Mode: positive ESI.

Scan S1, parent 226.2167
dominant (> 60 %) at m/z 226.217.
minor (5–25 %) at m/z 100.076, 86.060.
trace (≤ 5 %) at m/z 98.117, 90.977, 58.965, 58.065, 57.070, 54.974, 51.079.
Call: Ion formula C14H28NO+; adduct and structure open. Retention time: 4.4 min.
Peak formulas, by exact mass: 57.070 = C4H9+; 58.065 = C3H8N+; 86.060 = C4H8NO+; 100.076 = C5H10NO+; 226.217 = C14H28NO+ (precursor)

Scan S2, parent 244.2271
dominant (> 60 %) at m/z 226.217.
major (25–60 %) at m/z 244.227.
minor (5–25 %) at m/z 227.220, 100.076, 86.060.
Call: C14H30NO2+; most likely C14H29NO2 as [M+H]+. No structure assigned. Retention time: 4.4 min.
Peak formulas, by exact mass: 86.060 = C4H8NO+; 100.076 = C5H10NO+; 226.217 = C14H28NO+; 244.227 = C14H30NO2+ (precursor)

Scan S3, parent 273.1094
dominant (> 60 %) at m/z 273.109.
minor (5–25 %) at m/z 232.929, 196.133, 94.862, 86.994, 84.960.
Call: No confident match or formula. Retention time: 4.6 min.

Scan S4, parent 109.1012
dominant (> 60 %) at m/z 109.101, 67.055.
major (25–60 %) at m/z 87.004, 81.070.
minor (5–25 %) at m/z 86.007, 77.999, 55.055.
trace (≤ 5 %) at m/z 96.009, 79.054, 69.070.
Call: Ion formula C8H13+; adduct and structure open. Retention time: 4.6 min.
Peak formulas, by exact mass: 55.055 = C4H7+; 67.055 = C5H7+; 79.054 = C6H7+; 81.070 = C6H9+; 109.101 = C8H13+ (precursor)

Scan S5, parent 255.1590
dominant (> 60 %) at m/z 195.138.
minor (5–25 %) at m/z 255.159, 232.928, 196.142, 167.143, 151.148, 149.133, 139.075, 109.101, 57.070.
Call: C14H23O4+; most likely C14H22O4 as [M+H]+. No structure assigned. Retention time: 4.8 min.
Peak formulas, by exact mass: 57.070 = C4H9+; 109.101 = C8H13+; 139.075 = C8H11O2+; 149.133 = C11H17+; 151.148 = C11H19+; 167.143 = C11H19O+; 195.138 = C12H19O2+; 255.159 = C14H23O4+ (precursor)

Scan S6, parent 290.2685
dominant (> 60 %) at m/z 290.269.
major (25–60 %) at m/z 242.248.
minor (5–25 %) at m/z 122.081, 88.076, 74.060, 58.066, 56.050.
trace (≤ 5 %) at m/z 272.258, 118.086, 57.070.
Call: C16H36NO3+; most likely C16H35NO3 as [M+H]+. No structure assigned. Retention time: 5.1 min.
Peak formulas, by exact mass: 56.050 = C3H6N+; 57.070 = C4H9+; 58.066 = C3H8N+; 74.060 = C3H8NO+; 88.076 = C4H10NO+; 118.086 = C5H12NO2+; 122.081 = C4H12NO3+; 242.248 = C15H32NO+; 272.258 = C16H34NO2+; 290.269 = C16H36NO3+ (precursor)
Ranked candidates for C16H35NO3 [M+H]+: 0.49 N,N-bis(2-hydroxyethyl)dodecan-1-amine oxide, CCCCCCCCCCCC[N+]([O-])(CCO)CCO; 0.51 something else

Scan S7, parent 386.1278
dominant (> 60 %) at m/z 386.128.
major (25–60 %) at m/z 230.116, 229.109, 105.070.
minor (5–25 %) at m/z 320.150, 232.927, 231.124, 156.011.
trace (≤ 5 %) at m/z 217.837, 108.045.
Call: C18H20N5O3S+; most likely C18H19N5O3S as [M+H]+. No structure assigned. Retention time: 5.1 min.
Peak formulas, by exact mass: 105.070 = C8H9+; 108.045 = C6H6NO+; 156.011 = C6H6NO2S+; 229.109 = C12H13N4O+; 230.116 = C12H14N4O+•; 231.124 = C12H15N4O+; 320.150 = C18H18N5O+; 386.128 = C18H20N5O3S+ (precursor)

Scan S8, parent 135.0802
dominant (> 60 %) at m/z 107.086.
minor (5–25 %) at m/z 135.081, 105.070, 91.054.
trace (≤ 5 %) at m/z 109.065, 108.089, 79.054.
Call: Ion formula C9H11O+; adduct and structure open. Retention time: 5.5 min.
Peak formulas, by exact mass: 91.054 = C7H7+; 105.070 = C8H9+; 107.086 = C8H11+; 135.081 = C9H11O+ (precursor)

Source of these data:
Mass spectrometer: Q Exactive
Run type: blank
Data set: ABX 3D Mouse Plates 22-28
